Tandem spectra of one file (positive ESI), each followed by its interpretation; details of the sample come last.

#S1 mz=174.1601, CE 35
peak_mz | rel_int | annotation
58.065 | 141 | C3H8N+
76.029 | 100 | 
95.869 | 91 | 
100.076 | 999 | C5H10NO+ (loss of C3H10N2)
134.038 | 102 | 
156.150 | 131 | C8H18N3+ (loss of H2O)
174.160 | 290 | C8H20N3O+ (precursor)
ID: C8H20N3O+; most likely C8H19N3O as [M+H]+. No structure assigned. Likely class: Carboxylic acids and derivatives. RT 20.5 min.
Candidates for C8H19N3O [M+H]+, with the chance of each: N-[3-(3-aminopropylamino)propyl]acetamide, CC(=O)NCCCNCCCN, p=62%; other, p=38%

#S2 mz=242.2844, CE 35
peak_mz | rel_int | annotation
58.065 | 35 | 
72.081 | 5 | 
74.097 | 11 | C4H12N+
94.930 | 16 | 
100.113 | 171 | C6H14N+
128.144 | 13 | C8H18N+
130.160 | 42 | C8H20N+
142.160 | 368 | C9H20N+
184.207 | 63 | C12H26N+ (loss of C4H10)
186.222 | 122 | C12H28N+ (loss of C4H8)
242.285 | 999 | C16H36N+ (precursor)
ID: Tetrabutylammonium, C16H36N, [M]+, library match (level 2). SMILES CCCC[N+](CCCC)(CCCC)CCCC. RT 20.3 min.

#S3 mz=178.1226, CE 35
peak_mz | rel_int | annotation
58.065 | 252 | C3H8N+
58.957 | 135 | 
88.022 | 779 | 
91.055 | 999 | C7H7+ (loss of C4H9NO)
119.049 | 614 | C8H7O+ (loss of C3H9N)
149.983 | 149 | 
150.000 | 163 | 
150.008 | 162 | 
178.123 | 783 | C11H16NO+ (precursor)
ID: Composition C11H16NO+; not identified further. RT 21.6 min.
Candidates for C11H16NO [M]+, with the chance of each: trimethyl(phenacyl)azanium, C[N+](C)(C)CC(=O)c1ccccc1, p=52%; other, p=48%

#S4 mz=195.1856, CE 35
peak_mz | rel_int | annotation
57.891 | 32 | 
60.034 | 32 | 
93.998 | 33 | 
94.930 | 34 | 
95.061 | 33 | C5H7N2+
138.116 | 96 | 
139.123 | 105 | C8H15N2+ (loss of C4H8)
179.155 | 82 | C11H19N2+ (loss of CH4)
180.163 | 51 | 
195.186 | 999 | C12H23N2+ (precursor)
ID: Composition C12H23N2+; not identified further. RT 19.9 min.

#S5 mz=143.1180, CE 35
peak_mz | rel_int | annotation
52.967 | 120 | 
65.885 | 131 | 
71.061 | 235 | C3H7N2+ (loss of C4H8O)
84.081 | 173 | C5H10N+ (loss of C2H5NO)
96.081 | 258 | C6H10N+ (loss of CH5NO)
125.108 | 440 | C7H13N2+ (loss of H2O)
143.118 | 999 | C7H15N2O+ (precursor)
ID: Composition C7H15N2O+; not identified further. RT 21.3 min.

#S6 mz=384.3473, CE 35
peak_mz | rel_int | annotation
65.977 | 325 | 
69.070 | 274 | C5H9+
81.070 | 313 | C6H9+
83.086 | 479 | C6H11+
93.923 | 329 | 
95.086 | 335 | C7H11+
102.092 | 553 | C5H12NO+
124.095 | 303 | 
154.885 | 291 | 
163.149 | 351 | C12H19+
176.876 | 933 | 
313.881 | 333 | 
338.343 | 999 | C22H44NO+ (loss of CH2O2)
ID: Composition C23H46NO3+; not identified further. RT 19.8 min.
Candidates for C23H45NO3 [M+H]+, with the chance of each: Serinolamide A, CCCCCCCCCCCCCC=CCCC(=O)N(C)C(CO)COC, p=19%; N-[1-hydroxy-2-(hydroxymethyl)butan-2-yl]octadec-9-enamide, CCCCCCCCC=CCCCCCCCC(=O)NC(CC)(CO)CO, p=3%; other, p=78%

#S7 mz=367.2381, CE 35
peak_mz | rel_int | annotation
176.144 | 999 | C12H18N+ (piece *C(CC)(Cc1ccccc1)N(C)C)
190.087 | 860 | C11H12NO2+ (piece *C(=O)c1ccc(N2CCOCC2)cc1)
202.959 | 138 | 
282.998 | 129 | 
294.186 | 448 | C20H24NO+ (loss of C3H7NO)
367.241 | 300 | C23H31N2O2+ (precursor)
ID: [M+H]+ of C23H30N2O2: 2-Benzyl-2-dimethylamino-1-(4-morpholinophenyl)-1-butanone, CCC(Cc1ccccc1)(C(=O)c1ccc(N2CCOCC2)cc1)N(C)C. RT 19.8 min.
Candidates for C23H30N2O2 [M+H]+, with the chance of each: 2-Benzyl-2-dimethylamino-1-(4-morpholinophenyl)-1-butanone, CCC(Cc1ccccc1)(C(=O)c1ccc(N2CCOCC2)cc1)N(C)C, p=91%; other, p=9%

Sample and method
Organism or sample type: Vibrio cholerae
Mass spectrometer: Thermo Fusion Orbitrap
Material: bacterial cells
Method: hilic pos
Genotype: wild type
Strain: N16961 background
Sample: sample source: Bacterial origin
Data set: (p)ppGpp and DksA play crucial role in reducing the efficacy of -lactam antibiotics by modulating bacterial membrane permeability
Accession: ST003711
